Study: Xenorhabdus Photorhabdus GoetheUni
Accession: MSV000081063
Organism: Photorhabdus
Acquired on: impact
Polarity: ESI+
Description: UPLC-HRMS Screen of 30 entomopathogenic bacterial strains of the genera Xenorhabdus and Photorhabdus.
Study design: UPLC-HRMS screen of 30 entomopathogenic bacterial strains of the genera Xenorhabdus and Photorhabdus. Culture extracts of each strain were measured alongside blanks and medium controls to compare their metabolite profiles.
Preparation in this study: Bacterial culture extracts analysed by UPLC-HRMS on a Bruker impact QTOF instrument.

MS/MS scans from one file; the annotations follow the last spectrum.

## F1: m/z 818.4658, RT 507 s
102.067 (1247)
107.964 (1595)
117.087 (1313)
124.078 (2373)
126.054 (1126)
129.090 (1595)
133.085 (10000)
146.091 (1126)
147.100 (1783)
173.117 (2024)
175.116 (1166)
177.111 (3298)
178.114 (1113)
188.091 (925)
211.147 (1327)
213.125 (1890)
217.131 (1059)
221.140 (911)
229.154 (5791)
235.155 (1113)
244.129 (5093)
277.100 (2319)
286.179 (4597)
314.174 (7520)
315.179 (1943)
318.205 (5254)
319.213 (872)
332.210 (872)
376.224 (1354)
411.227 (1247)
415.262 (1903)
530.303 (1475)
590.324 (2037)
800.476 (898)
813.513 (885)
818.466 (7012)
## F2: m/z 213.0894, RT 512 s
95.048 (1222) C6H7O+
103.052 (5532) C8H7+
105.042 (765)
105.068 (9683) C8H9+
106.072 (800)
107.048 (10000) C7H7O+
108.050 (753)
109.027 (1082) C6H5O2+
115.053 (1247) C9H7+
117.069 (1053) C9H9+
119.048 (1091) C8H7O+
121.029 (1166) C7H5O2+
123.043 (1175) C7H7O2+
127.054 (575) C10H7+
128.061 (2615)
129.066 (587)
135.043 (5845) C8H7O2+
137.058 (2915) C8H9O2+
141.069 (1254) C11H9+
142.076 (531)
143.084 (497) C11H11+
147.015 (459)
151.055 (584)
152.061 (7183)
153.067 (641) C12H9+
165.070 (7666) C13H9+
166.077 (1841)
167.086 (2888) C13H11+
169.065 (662) C12H9O+
176.063 (1813)
177.069 (2822) C14H9+
178.077 (625)
179.060 (519)
194.073 (472)
195.079 (744) C14H11O+
213.091 (1238) C14H13O2+ (precursor)
## F3: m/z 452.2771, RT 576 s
95.084 (486) C7H11+
97.098 (291)
98.985 (284)
107.965 (236)
116.070 (233)
121.099 (442) C9H13+
125.094 (202)
149.132 (322)
155.012 (325)
157.083 (452) C8H13O3+
173.020 (277)
185.073 (216)
198.054 (233)
216.062 (229)
219.207 (216)
237.219 (578) C16H29O+
242.175 (500) C13H24NO3+
280.265 (1212)
282.280 (6499) C18H36NO+
283.282 (1664)
311.257 (10000) C19H35O3+
312.260 (1752)
313.263 (387)
369.424 (243)
391.222 (229)
444.152 (257)
452.276 (216) C21H43NO7P+ (precursor)
## F4: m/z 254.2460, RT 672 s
95.084 (4277) C7H11+
97.063 (5547) C6H9O+
97.100 (10000) C7H13+
99.078 (1222) C6H11O+
100.073 (2717) C5H10NO+
105.068 (1897) C8H9+
107.084 (2637) C8H11+
109.100 (1753) C8H13+
111.042 (1077)
111.078 (1913) C7H11O+
111.115 (2202) C8H15+
114.091 (2025) C6H12NO+
114.127 (1029) C7H16N+
115.057 (1222)
115.961 (723)
117.068 (771)
121.101 (1061) C9H13+
123.116 (1350) C9H15+
125.095 (1592) C8H13O+
125.131 (964) C9H17+
126.096 (1672)
128.106 (1158) C7H14NO+
129.070 (1383)
135.114 (1366) C10H15+
137.096 (1029) C9H13O+
139.111 (1688) C9H15O+
142.121 (981) C8H16NO+
149.129 (2235)
155.064 (740)
156.136 (1125) C9H18NO+
163.147 (1431)
165.975 (740)
170.190 (868) C11H24N+
219.211 (1334) C16H27+
234.223 (1238)
254.243 (771) C16H32NO+ (precursor)
## F5: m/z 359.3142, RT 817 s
95.084 (10000) C7H11+
96.087 (499)
97.099 (2871) C7H13+
99.115 (915) C7H15+
109.099 (5195) C8H13+
110.103 (304)
111.115 (1667) C8H15+
113.130 (522) C8H17+
123.116 (2175) C9H15+
124.120 (243)
125.130 (249)
127.146 (368)
137.131 (957) C10H17+
151.147 (286)
165.163 (260)
249.257 (412) C18H33+
267.268 (1356) C18H35O+
285.277 (908) C18H37O2+
341.304 (3821) C21H41O3+
342.307 (541)
## F6: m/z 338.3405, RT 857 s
95.084 (5249) C7H11+
97.063 (3381)
97.099 (10000) C7H13+
98.103 (601)
100.074 (4875) C5H10NO+
107.084 (2937) C8H11+
109.100 (4128) C8H13+
111.078 (3608)
111.115 (4165) C8H15+
114.090 (4946) C6H12NO+
121.100 (3665) C9H13+
123.116 (1619) C9H15+
125.095 (2439) C8H13O+
125.131 (1116)
128.106 (3220) C7H14NO+
135.115 (4785) C10H15+
136.120 (635)
137.131 (1044) C10H17+
139.110 (1995) C9H15O+
142.122 (2251) C8H16NO+
149.131 (2925) C11H17+
153.126 (1169) C10H17O+
156.137 (1290) C9H18NO+
163.148 (1587) C12H19+
167.143 (965) C11H19O+
170.153 (791) C10H20NO+
177.164 (695) C13H21+
184.169 (681) C11H22NO+
191.179 (671)
198.185 (948) C12H24NO+
212.200 (681) C13H26NO+
254.248 (693)
296.332 (833) C20H42N+
303.304 (2438) C22H39+
321.315 (2505) C22H41O+
338.341 (6704) C22H44NO+ (precursor)

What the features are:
F1 (818.4658): Not annotated.
F2 (213.0894): Composition C14H13O2+; not identified further.
F3 (452.2771): [M+H]+ of LPE 16:1, C21H42NO7P (rule-based lipid annotation).
F4 (254.2460): Composition C16H32NO+; not identified further.
F5 (359.3142): [M+H]+ of MG 18:0, C21H42O4.
F6 (338.3405): [M+H]+ of FA 22:1 amide, C22H43NO; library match, given at the level the spectrum supports.
